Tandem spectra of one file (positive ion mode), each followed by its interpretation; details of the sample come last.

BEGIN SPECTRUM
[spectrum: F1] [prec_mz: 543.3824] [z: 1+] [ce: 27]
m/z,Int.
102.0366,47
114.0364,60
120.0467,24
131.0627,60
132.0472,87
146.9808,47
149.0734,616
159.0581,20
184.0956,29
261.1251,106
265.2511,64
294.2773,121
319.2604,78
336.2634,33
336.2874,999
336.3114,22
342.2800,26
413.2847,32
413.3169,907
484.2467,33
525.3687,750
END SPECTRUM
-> C29H55N2O5S+; most likely C29H54N2O5S as [M+H]+. No structure assigned. Confidence 0.94. Eluted at 6.8 min.
Chance of each structure for C29H54N2O5S [M+H]+: CCCCCCCCC=CCCCCCCCC(=O)SCCNC(=O)CCNC(=O)C(O)C(C)(C)CO (in silico): 17% | not listed: 83%

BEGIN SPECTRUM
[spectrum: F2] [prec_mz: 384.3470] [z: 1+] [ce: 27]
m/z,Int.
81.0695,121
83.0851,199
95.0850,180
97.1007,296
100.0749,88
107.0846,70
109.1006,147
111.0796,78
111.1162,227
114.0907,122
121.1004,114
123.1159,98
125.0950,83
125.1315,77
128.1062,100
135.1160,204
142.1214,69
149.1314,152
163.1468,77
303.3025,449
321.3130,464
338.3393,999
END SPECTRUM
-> C23H46NO3+; most likely C23H45NO3 as [M+H]+. No structure assigned. Confidence 0.93. Eluted at 6.7 min.
Chance of each structure for C23H45NO3 [M+H]+: 23-amino-23-oxotricosanoic acid, NC(=O)CCCCCCCCCCCCCCCCCCCCCC(=O)O: 13% | not listed: 87%

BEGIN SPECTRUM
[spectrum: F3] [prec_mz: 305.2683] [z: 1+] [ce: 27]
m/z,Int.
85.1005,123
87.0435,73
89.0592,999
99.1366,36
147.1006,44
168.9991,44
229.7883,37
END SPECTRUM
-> C17H37O4+; most likely C17H36O4 as [M+H]+. No structure assigned. Class: Organooxygen compounds. Confidence 0.96. Eluted at 6.6 min.
Chance of each structure for C17H36O4 [M+H]+: CCCCCCCCCCOCCOCCOCC(C)O (in silico): 17% | CCCCCCCCCCOCCOCCOCCCO (in silico): 3% | not listed: 80%

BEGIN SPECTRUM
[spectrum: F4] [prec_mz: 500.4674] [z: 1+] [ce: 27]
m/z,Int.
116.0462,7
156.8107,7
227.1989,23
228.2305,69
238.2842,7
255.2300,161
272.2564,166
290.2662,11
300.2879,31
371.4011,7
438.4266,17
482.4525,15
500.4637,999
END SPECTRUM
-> Ion formula probably C30H62NO4+. Confidence 0.53. Eluted at 6.7 min.

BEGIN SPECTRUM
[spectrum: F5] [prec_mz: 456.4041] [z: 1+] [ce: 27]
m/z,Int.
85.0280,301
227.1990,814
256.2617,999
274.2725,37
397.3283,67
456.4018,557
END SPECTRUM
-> Main product ions: 256.2617 C16H34NO+, 227.1990 C14H27O2+, 85.0280 C4H5O2+. Composition C27H54NO4+; not identified further. Confidence 0.99. Eluted at 6.9 min.

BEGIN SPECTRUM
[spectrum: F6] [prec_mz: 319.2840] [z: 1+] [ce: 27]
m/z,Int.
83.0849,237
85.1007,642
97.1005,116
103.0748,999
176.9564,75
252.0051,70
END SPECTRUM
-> C18H39O4+; most likely C18H38O4 as [M+H]+. No structure assigned. Class: Organooxygen compounds. Confidence 0.95. Eluted at 6.8 min.
Chance of each structure for C18H38O4 [M+H]+: 1-[2-[2-(2-methoxyethoxy)ethoxy]ethoxy]undecane, CCCCCCCCCCCOCCOCCOCCOC: 11% | not listed: 89%

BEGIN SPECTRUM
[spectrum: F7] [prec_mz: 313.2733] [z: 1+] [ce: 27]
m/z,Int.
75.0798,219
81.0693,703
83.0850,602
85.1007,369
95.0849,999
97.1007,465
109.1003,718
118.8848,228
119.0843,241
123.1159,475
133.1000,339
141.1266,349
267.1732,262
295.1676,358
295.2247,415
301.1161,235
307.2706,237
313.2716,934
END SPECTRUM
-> Fragment formulas: 109.1003 C8H13+, 95.0849 C7H11+, 81.0693 C6H9+. Composition C19H37O3+; not identified further. Confidence 0.92. Eluted at 6.5 min.

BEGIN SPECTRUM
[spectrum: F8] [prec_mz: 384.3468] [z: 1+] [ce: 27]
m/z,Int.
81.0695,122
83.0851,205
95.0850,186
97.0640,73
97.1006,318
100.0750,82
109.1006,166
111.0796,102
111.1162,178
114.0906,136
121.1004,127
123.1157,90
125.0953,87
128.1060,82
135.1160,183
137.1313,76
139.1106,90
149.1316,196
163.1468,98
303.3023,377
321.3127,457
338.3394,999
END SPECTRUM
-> Assigned ions: 338.3394 C22H44NO+, 321.3127 C22H41O+, 303.3023 C22H39+, 149.1316 C11H17+, 97.1006 C7H13+, 83.0851 C6H11+. C23H46NO3+; most likely C23H45NO3 as [M+H]+. No structure assigned. Confidence 0.98. Eluted at 6.6 min.
Chance of each structure for C23H45NO3 [M+H]+: 23-amino-23-oxotricosanoic acid, NC(=O)CCCCCCCCCCCCCCCCCCCCCC(=O)O: 14% | not listed: 86%

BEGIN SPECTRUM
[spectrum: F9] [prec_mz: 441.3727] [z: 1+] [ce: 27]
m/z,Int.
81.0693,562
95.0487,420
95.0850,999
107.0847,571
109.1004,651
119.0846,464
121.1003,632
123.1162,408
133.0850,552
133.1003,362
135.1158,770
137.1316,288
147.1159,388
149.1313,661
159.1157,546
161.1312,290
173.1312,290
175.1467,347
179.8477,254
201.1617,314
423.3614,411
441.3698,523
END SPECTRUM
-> Composition C30H49O2+; not identified further. Class: Prenol lipids. Confidence 1.00. Eluted at 6.7 min.

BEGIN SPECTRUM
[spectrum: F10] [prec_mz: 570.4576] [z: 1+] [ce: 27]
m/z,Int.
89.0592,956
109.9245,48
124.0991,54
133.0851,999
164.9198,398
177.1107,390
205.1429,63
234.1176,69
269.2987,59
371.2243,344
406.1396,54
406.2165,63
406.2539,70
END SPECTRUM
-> Fragments: 177.1107 C8H17O4+, 133.0851 C6H13O3+, 89.0592 C4H9O2+. C29H64NO9+; most likely C29H60O9 as [M+NH4]+. No structure assigned. Class: Organooxygen compounds. Confidence 0.92. Eluted at 6.8 min.
Chance of each structure for C29H60O9 [M+NH4]+: CCCCCCCCCCCC(C)OCCOCCOCCOCCOCCOCCOCCOCCO: 26% | CCCCCCCCCCCCCOCCOCCOCCOCCOCCOCCOCCOCCO: 14% | CCCCCCCCCCC(CC)OCCOCCOCCOCCOCCOCCOCCOCCO (in silico): 4% | CCCCCCC(CCCCCC)OCCOCCOCCOCCOCCOCCOCCOCCO (in silico): 3% | not listed: 53%

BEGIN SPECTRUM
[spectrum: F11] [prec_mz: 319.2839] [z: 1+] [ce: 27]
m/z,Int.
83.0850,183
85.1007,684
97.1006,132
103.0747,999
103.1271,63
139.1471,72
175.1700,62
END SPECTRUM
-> C18H39O4+; most likely C18H38O4 as [M+H]+. No structure assigned. Class: Organooxygen compounds. Confidence 0.95. Eluted at 6.6 min.
Chance of each structure for C18H38O4 [M+H]+: 1-[2-[2-(2-methoxyethoxy)ethoxy]ethoxy]undecane, CCCCCCCCCCCOCCOCCOCCOC: 11% | not listed: 89%

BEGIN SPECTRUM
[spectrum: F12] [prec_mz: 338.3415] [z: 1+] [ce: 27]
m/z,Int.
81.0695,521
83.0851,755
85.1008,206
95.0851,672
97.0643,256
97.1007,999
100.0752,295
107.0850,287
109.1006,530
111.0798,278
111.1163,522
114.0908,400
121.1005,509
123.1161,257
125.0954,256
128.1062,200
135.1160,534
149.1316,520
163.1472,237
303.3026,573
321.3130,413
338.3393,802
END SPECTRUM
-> Assigned ions: 303.3026 C22H39+, 97.1007 C7H13+, 95.0851 C7H11+, 83.0851 C6H11+. Composition C22H44NO+; not identified further. Class: Fatty Acyls. Possibly formed in the source. Confidence 1.00. Eluted at 6.9 min.

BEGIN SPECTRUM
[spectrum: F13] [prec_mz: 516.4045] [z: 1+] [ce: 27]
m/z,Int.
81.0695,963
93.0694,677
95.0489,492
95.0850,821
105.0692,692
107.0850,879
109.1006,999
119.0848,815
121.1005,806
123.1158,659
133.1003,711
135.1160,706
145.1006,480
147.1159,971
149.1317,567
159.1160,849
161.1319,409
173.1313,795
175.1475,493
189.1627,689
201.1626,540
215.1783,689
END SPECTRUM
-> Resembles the [M+NH4]+ spectrum of Alisol B 23-acetate (CC(=O)OC(CC(C)C1=C2CC(O)C3C4(C)CCC(=O)C(C)(C)C4CCC3(C)C2(C)CC1)C1OC1(C)C, m/z 532.3997); the precursor differs by -O. So [M+NH4]+ of C32H50O4. The link is tentative. Eluted at 6.6 min.

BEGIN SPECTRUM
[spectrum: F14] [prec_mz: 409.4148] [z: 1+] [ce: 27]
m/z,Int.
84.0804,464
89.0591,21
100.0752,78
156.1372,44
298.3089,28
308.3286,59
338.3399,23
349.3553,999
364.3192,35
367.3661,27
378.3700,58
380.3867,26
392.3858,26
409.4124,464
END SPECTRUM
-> Composition C26H53N2O+; not identified further. Confidence 0.95. Eluted at 6.8 min.

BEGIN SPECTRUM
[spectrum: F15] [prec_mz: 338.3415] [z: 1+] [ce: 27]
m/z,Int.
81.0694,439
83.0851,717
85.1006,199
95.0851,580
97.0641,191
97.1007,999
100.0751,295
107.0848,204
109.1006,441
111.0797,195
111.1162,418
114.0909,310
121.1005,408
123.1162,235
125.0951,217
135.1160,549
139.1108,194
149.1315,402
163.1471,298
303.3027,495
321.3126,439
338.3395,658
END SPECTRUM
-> Main product ions: 303.3027 C22H39+, 135.1160 C10H15+, 109.1006 C8H13+, 97.1007 C7H13+, 95.0851 C7H11+, 83.0851 C6H11+. Composition C22H44NO+; not identified further. Confidence 1.00. Eluted at 6.6 min.

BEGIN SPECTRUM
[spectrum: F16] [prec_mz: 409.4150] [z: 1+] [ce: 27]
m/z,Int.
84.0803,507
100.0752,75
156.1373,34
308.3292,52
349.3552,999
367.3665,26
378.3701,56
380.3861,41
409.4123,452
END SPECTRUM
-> Composition C26H53N2O+; not identified further. Confidence 0.95. Eluted at 6.6 min.

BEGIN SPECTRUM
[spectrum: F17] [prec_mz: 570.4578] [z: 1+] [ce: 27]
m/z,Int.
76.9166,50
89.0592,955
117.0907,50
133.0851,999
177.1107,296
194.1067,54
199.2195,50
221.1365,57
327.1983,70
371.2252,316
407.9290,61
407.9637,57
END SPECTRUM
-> Main product ions: 371.2252 C16H35O9+, 177.1107 C8H17O4+, 133.0851 C6H13O3+, 89.0592 C4H9O2+. C29H64NO9+; most likely C29H60O9 as [M+NH4]+. No structure assigned. Confidence 0.94. Eluted at 6.7 min.
Chance of each structure for C29H60O9 [M+NH4]+: CCCCCCCCCCCC(C)OCCOCCOCCOCCOCCOCCOCCOCCO: 26% | CCCCCCCCCCCCCOCCOCCOCCOCCOCCOCCOCCOCCO: 14% | CCCCCCCCCCC(CC)OCCOCCOCCOCCOCCOCCOCCOCCO (in silico): 4% | CCCCCCC(CCCCCC)OCCOCCOCCOCCOCCOCCOCCOCCO (in silico): 3% | not listed: 53%

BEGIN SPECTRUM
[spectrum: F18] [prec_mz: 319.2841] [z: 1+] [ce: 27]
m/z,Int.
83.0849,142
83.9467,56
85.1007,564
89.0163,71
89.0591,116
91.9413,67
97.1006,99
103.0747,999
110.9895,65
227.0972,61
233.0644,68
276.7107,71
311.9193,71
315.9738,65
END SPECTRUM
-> C18H39O4+; most likely C18H38O4 as [M+H]+. No structure assigned. Class: Organooxygen compounds. Confidence 0.93. Eluted at 6.7 min.
Chance of each structure for C18H38O4 [M+H]+: 1-[2-[2-(2-methoxyethoxy)ethoxy]ethoxy]undecane, CCCCCCCCCCCOCCOCCOCCOC: 11% | not listed: 89%

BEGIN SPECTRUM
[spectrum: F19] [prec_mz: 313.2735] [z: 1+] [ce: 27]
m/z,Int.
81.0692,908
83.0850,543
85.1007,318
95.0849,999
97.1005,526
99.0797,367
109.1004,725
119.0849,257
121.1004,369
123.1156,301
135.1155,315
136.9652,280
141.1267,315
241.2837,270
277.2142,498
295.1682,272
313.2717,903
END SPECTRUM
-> Composition C19H37O3+; not identified further. Class: Fatty Acyls. Confidence 1.00. Eluted at 6.8 min.

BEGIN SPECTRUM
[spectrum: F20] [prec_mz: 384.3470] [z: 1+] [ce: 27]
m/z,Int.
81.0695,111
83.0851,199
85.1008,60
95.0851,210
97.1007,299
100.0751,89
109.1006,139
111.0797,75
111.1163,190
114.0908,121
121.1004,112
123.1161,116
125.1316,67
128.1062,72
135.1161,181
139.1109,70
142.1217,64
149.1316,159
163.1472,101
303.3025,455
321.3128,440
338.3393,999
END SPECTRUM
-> C23H46NO3+; most likely C23H45NO3 as [M+H]+. No structure assigned. Confidence 0.93. Eluted at 6.8 min.
Chance of each structure for C23H45NO3 [M+H]+: 23-amino-23-oxotricosanoic acid, NC(=O)CCCCCCCCCCCCCCCCCCCCCC(=O)O: 13% | not listed: 87%

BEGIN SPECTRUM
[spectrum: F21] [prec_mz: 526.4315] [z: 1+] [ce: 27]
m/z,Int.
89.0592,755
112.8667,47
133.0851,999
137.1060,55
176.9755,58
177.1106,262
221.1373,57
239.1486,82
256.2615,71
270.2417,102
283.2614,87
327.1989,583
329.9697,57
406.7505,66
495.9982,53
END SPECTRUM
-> Fragments: 327.1989 C14H31O8+, 283.2614 C18H35O2+, 270.2417 C16H32NO2+, 239.1486 C10H23O6+. C27H60NO8+; most likely C27H56O8 as [M+NH4]+. No structure assigned. Class: Organooxygen compounds. Confidence 0.96. Eluted at 6.7 min.
Chance of each structure for C27H56O8 [M+NH4]+: CCCCCCCCCCCCCOCCOCCOCCOCCOCCOCCOCCO: 19% | CCCCCCCCCCCC(C)OCCOCCOCCOCCOCCOCCOCCO (in silico): 10% | not listed: 71%

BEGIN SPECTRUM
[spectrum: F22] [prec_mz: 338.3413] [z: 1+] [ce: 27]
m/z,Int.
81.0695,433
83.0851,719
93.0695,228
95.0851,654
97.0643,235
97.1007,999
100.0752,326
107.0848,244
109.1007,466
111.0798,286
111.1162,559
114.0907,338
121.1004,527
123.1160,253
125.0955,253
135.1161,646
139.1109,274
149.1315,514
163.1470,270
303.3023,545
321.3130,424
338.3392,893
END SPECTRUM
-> Composition C22H44NO+; not identified further. Possibly formed in the source. Confidence 1.00. Eluted at 6.7 min.

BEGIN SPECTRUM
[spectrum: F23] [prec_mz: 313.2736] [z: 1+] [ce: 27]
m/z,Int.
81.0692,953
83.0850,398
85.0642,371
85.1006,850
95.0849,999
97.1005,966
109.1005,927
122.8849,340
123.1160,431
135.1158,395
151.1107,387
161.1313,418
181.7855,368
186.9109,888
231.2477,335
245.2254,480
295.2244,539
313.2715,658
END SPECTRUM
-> Main product ions: 245.2254 C18H29+, 109.1005 C8H13+, 97.1005 C7H13+, 95.0849 C7H11+, 85.1006 C6H13+, 81.0692 C6H9+. Composition C19H37O3+; not identified further. Confidence 1.00. Eluted at 6.7 min.

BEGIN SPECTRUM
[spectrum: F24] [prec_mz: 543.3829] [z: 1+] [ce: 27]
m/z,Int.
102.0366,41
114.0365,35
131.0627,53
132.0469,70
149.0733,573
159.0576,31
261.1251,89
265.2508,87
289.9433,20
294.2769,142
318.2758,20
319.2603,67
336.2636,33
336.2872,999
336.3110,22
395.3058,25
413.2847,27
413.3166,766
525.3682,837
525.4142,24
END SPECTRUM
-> C29H55N2O5S+; most likely C29H54N2O5S as [M+H]+. No structure assigned. Class: Fatty Acyls. Confidence 0.94. Eluted at 6.7 min.
Chance of each structure for C29H54N2O5S [M+H]+: CCCCCCCCC=CCCCCCCCC(=O)SCCNC(=O)CCNC(=O)C(O)C(C)(C)CO (in silico): 17% | not listed: 83%

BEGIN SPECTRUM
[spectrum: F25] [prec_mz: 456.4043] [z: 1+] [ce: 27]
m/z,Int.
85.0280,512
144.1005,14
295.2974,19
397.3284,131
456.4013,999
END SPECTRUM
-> Lipid: CAR 20:0 (C27H53NO4, [M+H]+). Branching and the place of the chain on the backbone are not determined. Eluted at 6.8 min.

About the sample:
Source: Helicoverpa armigera
Acquired on: Thermo Fusion Tribrid Orbitrap
Study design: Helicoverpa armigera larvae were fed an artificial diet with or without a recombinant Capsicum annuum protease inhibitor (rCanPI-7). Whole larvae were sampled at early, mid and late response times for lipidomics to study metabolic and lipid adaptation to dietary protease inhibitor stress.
This injection: time: late response (48 h); treatment: artificial diet (control); method: positive mode; medium: artificial diet; material: whole larvae
Data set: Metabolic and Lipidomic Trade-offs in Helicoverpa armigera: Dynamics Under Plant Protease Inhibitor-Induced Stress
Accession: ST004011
